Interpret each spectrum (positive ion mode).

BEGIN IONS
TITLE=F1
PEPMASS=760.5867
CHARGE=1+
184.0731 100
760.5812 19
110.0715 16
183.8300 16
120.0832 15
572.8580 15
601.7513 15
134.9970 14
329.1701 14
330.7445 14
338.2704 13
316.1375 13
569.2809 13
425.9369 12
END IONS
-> phosphatidylcholine; PC 34:1; C42H82NO8P; [M+H]+. Eluted at 385 s.
Peak assignments: 760.5812: C42H83NO8P+ (precursor); 338.2704: C20H36NO3+; 329.1701: C13H30O7P+

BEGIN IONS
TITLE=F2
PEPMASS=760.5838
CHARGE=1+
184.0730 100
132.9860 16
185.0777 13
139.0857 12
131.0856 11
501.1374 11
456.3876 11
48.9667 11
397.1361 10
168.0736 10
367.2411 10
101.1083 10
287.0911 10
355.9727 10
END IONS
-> [M+H]+ of PC 34:1, C42H82NO8P (rule-based lipid annotation). Eluted at 390 s.
Peak assignments: 131.0856: C10H11+

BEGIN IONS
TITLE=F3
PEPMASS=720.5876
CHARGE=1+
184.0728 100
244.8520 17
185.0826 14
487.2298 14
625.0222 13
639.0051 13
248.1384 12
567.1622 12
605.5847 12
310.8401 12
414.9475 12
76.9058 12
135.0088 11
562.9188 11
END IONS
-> [M+H]+ of PC O-32:0, C40H82NO7P (rule-based lipid annotation). Eluted at 429 s.
Peak assignments: 185.0826: C12H11NO+•

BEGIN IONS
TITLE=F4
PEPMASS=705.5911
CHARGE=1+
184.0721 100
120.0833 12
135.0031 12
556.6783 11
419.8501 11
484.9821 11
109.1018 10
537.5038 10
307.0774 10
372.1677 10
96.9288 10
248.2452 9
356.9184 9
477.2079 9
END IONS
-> Lipid: SM 34:0;O2 (C39H81N2O6P, [M+H]+). Eluted at 437 s.
Peak assignments: 537.5038: C38H65O+ (CH17N2O5P lost); 109.1018: C8H13+

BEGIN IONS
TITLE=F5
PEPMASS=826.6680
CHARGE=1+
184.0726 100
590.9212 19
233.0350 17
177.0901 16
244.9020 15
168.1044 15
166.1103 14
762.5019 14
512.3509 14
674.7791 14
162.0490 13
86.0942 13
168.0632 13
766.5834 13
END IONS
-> [M+H]+ of PC O-40:3, C48H92NO7P (rule-based lipid annotation). Eluted at 461 s.
Peak assignments: 766.5834: C45H83O7P+•; 512.3509: C28H51NO5P+; 233.0350: C12H10O3P+; 177.0901: C11H13O2+

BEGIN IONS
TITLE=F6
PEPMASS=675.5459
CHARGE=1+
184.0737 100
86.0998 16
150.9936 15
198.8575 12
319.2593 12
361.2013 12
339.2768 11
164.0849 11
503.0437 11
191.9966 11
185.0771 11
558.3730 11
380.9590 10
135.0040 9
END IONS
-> Fragments are those of a sphingomyelin. Mass fits SM 32:1;O2, C37H75N2O6P, as [M+H]+. Eluted at 511 s.
Peak assignments: 339.2768: C16H40N2O3P+

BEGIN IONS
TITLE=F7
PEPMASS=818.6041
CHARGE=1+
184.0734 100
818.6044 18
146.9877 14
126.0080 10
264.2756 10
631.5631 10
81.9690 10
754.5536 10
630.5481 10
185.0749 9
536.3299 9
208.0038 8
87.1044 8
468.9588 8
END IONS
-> Lipid: PC O-40:7 (C48H84NO7P, [M+H]+). Eluted at 546 s.
Peak assignments: 818.6044: C48H85NO7P+ (precursor); 754.5536: C46H77NO5P+ (C2H8O2 lost); 631.5631: C41H75O4+ (C7H10NO3P lost); 630.5481: C40H72NO4+ (C8H13O3P lost)

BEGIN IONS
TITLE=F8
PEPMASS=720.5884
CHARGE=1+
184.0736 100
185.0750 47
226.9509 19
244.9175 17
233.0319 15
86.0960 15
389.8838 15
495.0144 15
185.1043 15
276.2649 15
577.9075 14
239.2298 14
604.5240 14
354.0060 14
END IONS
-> Lipid: PC O-32:0 (C40H82NO7P, [M+H]+). Sum composition; the individual chains are not resolved. Eluted at 642 s.
Peak assignments: 86.0960: C5H12N+

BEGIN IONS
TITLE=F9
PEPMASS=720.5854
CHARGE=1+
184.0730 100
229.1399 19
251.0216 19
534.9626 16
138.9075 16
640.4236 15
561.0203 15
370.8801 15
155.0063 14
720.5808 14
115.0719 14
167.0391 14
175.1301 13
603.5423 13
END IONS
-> ether phosphatidylcholine; PC O-32:0; C40H82NO7P; [M+H]+. Eluted at 659 s.

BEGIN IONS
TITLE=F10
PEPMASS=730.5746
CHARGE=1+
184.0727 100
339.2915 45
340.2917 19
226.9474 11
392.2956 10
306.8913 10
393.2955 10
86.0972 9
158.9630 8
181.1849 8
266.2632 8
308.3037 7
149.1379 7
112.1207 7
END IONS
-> Ion formula C41H81NO7P+; adduct and structure open. Likely class: Glycerophospholipids. (p = 0.92). Eluted at 797 s.
Peak assignments: 392.2956: C27H38NO+; 86.0972: C5H12N+

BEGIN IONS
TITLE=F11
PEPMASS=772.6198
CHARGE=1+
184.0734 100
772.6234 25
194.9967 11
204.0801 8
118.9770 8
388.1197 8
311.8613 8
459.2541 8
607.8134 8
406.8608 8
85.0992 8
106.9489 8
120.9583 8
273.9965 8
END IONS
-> ether phosphatidylcholine; PC O-36:2; C44H86NO7P; [M+H]+. Sum composition; the individual chains are not resolved. Eluted at 800 s.
Peak assignments: 772.6234: C44H87NO7P+ (precursor); 204.0801: C15H10N+

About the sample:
Instrument: maXis
This injection: run type: blank; method: C18 reversed-phase, positive ESI, maXis qTOF
Title: Cross Sectional CF Sputum Samples
Repository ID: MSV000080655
